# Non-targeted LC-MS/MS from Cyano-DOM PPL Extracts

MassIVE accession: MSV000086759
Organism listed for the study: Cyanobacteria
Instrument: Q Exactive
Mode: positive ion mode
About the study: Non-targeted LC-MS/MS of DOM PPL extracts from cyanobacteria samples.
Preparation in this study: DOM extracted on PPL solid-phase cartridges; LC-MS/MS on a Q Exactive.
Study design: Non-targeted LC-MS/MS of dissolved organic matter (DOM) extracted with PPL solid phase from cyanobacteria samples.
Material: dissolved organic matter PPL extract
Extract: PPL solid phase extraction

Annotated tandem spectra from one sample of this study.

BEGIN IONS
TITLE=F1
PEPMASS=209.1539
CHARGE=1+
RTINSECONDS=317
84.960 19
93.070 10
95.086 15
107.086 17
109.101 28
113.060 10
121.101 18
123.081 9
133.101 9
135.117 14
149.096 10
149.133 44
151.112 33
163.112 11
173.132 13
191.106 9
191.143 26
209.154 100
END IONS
The ion is C13H21O2+.
Annotated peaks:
93.070 C7H9+
95.086 C7H11+
107.086 C8H11+
109.101 C8H13+
113.060 C6H9O2+ (loss of C7H12)
121.101 C9H13+ (loss of C4H8O2)
123.081 C8H11O+ (loss of C5H10O)
133.101 C10H13+ (loss of C3H8O2)
135.117 C10H15+ (loss of C3H6O2)
149.096 C10H13O+ (loss of C3H8O)
149.133 C11H17+ (loss of C2H4O2)
151.112 C10H15O+ (loss of C3H6O)
163.112 C11H15O+ (loss of C2H6O)
173.132 C13H17+ (loss of 2 H2O)
191.143 C13H19O+ (loss of H2O)
209.154 C13H21O2+ precursor

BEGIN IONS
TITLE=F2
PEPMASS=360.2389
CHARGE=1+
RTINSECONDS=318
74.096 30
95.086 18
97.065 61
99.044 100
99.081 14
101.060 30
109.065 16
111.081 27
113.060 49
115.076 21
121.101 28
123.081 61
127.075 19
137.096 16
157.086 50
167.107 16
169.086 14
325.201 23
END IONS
The ion is C18H34NO6+.
Annotated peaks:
95.086 C7H11+
97.065 C6H9O+
99.044 C5H7O2+
99.081 C6H11O+
101.060 C5H9O2+
109.065 C7H9O+
111.081 C7H11O+
113.060 C6H9O2+
115.076 C6H11O2+
121.101 C9H13+
123.081 C8H11O+
127.075 C7H11O2+
137.096 C9H13O+
157.086 C8H13O3+
167.107 C10H15O2+
169.086 C9H13O3+
325.201 C18H29O5+ (loss of H2O + NH3)

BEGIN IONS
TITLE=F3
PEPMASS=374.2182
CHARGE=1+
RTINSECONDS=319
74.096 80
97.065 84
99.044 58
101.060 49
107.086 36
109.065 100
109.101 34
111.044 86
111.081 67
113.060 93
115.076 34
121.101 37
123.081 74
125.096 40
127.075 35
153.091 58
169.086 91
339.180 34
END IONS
Tentative composition C18H32NO7+.
Annotated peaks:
97.065 C6H9O+
99.044 C5H7O2+
101.060 C5H9O2+
107.086 C8H11+
109.065 C7H9O+
109.101 C8H13+
111.044 C6H7O2+
111.081 C7H11O+
113.060 C6H9O2+
115.076 C6H11O2+
121.101 C9H13+
123.081 C8H11O+
125.096 C8H13O+
127.075 C7H11O2+
153.091 C9H13O2+
169.086 C9H13O3+
339.180 C18H27O6+ (loss of H2O + NH3)

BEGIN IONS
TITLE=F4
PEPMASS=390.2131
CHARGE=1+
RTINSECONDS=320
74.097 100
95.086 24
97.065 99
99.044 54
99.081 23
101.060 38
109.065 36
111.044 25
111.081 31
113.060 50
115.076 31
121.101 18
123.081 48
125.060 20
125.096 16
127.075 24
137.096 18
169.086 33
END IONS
The ion is C18H32NO8+.
Annotated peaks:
95.086 C7H11+
97.065 C6H9O+
99.044 C5H7O2+
99.081 C6H11O+
101.060 C5H9O2+
109.065 C7H9O+
111.044 C6H7O2+
111.081 C7H11O+
113.060 C6H9O2+
115.076 C6H11O2+
121.101 C9H13+
123.081 C8H11O+
125.060 C7H9O2+
125.096 C8H13O+
127.075 C7H11O2+
137.096 C9H13O+
169.086 C9H13O3+

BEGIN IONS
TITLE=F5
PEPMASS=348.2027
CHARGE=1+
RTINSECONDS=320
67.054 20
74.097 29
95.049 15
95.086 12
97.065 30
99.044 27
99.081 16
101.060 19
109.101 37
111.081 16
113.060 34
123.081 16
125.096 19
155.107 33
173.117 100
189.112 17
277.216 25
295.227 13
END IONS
Tentative composition C16H30NO7+.
Annotated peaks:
67.054 C5H7+
95.049 C6H7O+
95.086 C7H11+
97.065 C6H9O+
99.044 C5H7O2+
99.081 C6H11O+
101.060 C5H9O2+
109.101 C8H13+
111.081 C7H11O+
113.060 C6H9O2+
123.081 C8H11O+
125.096 C8H13O+
155.107 C9H15O2+
173.117 C9H17O3+
189.112 C9H17O4+

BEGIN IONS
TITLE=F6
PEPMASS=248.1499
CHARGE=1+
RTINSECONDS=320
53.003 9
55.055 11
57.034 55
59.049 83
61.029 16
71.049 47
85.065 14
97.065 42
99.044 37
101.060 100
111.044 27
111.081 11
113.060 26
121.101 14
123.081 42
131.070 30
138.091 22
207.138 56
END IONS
The ion is C11H22NO5+.
Annotated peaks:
53.003 C3HO+
55.055 C4H7+
57.034 C3H5O+
59.049 C3H7O+
61.029 C2H5O2+
71.049 C4H7O+
85.065 C5H9O+
97.065 C6H9O+
99.044 C5H7O2+
101.060 C5H9O2+
111.044 C6H7O2+
111.081 C7H11O+
113.060 C6H9O2+
121.101 C9H13+
123.081 C8H11O+
131.070 C6H11O3+

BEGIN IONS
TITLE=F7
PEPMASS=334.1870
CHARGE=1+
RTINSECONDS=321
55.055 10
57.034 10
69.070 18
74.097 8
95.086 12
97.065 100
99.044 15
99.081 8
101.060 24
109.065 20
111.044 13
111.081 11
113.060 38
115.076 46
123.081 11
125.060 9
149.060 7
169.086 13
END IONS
The ion is C15H28NO7+.
Annotated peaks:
55.055 C4H7+
57.034 C3H5O+
69.070 C5H9+
95.086 C7H11+
97.065 C6H9O+
99.044 C5H7O2+
99.081 C6H11O+
101.060 C5H9O2+
109.065 C7H9O+
111.044 C6H7O2+
111.081 C7H11O+
113.060 C6H9O2+
115.076 C6H11O2+
123.081 C8H11O+
125.060 C7H9O2+
149.060 C9H9O2+
169.086 C9H13O3+

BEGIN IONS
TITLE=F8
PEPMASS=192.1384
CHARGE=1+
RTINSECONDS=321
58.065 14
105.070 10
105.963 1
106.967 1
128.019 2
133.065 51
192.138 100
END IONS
The ion is C12H18NO+.
Annotated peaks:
58.065 C3H8N+
105.070 C8H9+ (loss of C4H9NO)
133.065 C9H9O+ (loss of C3H9N)
192.138 C12H18NO+ precursor
Ranked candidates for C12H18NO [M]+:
(4-acetylphenyl)methyl-trimethylazanium, CC(=O)c1ccc(C[N+](C)(C)C)cc1 0.30
not listed 0.70

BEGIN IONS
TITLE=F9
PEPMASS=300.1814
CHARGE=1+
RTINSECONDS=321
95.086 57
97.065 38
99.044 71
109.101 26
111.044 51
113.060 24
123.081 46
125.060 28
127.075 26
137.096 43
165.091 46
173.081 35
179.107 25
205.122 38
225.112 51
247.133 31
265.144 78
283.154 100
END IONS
The ion is C15H26NO5+.
Annotated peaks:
95.086 C7H11+
97.065 C6H9O+
99.044 C5H7O2+
109.101 C8H13+
111.044 C6H7O2+
113.060 C6H9O2+
123.081 C8H11O+
125.060 C7H9O2+
127.075 C7H11O2+
137.096 C9H13O+
165.091 C10H13O2+
173.081 C8H13O4+
179.107 C11H15O2+
205.122 C13H17O2+ (loss of C2H9NO3)
225.112 C12H17O4+ (loss of C3H9NO)
247.133 C15H19O3+ (loss of 2 H2O + NH3)
265.144 C15H21O4+ (loss of H2O + NH3)
283.154 C15H23O5+ (loss of NH3)

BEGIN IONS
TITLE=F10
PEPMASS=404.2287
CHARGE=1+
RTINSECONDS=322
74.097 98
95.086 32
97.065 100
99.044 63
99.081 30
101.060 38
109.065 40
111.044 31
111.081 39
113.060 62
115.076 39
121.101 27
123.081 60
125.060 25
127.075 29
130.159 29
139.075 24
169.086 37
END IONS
The ion is C19H34NO8+.
Annotated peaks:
95.086 C7H11+
97.065 C6H9O+
99.044 C5H7O2+
99.081 C6H11O+
101.060 C5H9O2+
109.065 C7H9O+
111.044 C6H7O2+
111.081 C7H11O+
113.060 C6H9O2+
115.076 C6H11O2+
121.101 C9H13+
123.081 C8H11O+
125.060 C7H9O2+
127.075 C7H11O2+
139.075 C8H11O2+
169.086 C9H13O3+

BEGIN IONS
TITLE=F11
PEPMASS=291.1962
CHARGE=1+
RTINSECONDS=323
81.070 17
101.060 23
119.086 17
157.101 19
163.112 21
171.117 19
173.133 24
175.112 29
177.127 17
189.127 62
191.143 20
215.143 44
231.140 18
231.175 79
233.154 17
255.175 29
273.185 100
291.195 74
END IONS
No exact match. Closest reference: Medrysone, CC(=O)C1CCC2C3CC(C)C4=CC(=O)CCC4(C)C3C(O)CC12C ([M+H]+ 345.2424), shifted by -54.0470 (-C4H6). So [M+H]+ of C18H26O3. The formula is firmer than the structure.
Annotated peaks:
81.070 C6H9+
119.086 C9H11+
157.101 C12H13+
163.112 C11H15O+
171.117 C13H15+
173.133 C13H17+
175.112 C12H15O+
177.127 C12H17O+
189.127 C13H17O+
191.143 C13H19O+
215.143 C15H19O+ (loss of C3H8O2)
231.175 C16H23O+ (loss of C2H4O2)
255.175 C18H23O+ (loss of 2 H2O)
273.185 C18H25O2+ (loss of H2O)
291.195 C18H27O3+ precursor

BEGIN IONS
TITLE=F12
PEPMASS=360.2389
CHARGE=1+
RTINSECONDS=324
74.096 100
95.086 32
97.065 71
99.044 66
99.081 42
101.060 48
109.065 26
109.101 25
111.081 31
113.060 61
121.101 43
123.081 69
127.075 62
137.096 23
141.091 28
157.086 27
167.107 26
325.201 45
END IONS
The ion is C18H34NO6+.
Annotated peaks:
95.086 C7H11+
97.065 C6H9O+
99.044 C5H7O2+
99.081 C6H11O+
101.060 C5H9O2+
109.065 C7H9O+
109.101 C8H13+
111.081 C7H11O+
113.060 C6H9O2+
121.101 C9H13+
123.081 C8H11O+
127.075 C7H11O2+
137.096 C9H13O+
141.091 C8H13O2+
157.086 C8H13O3+
167.107 C10H15O2+
325.201 C18H29O5+ (loss of H2O + NH3)
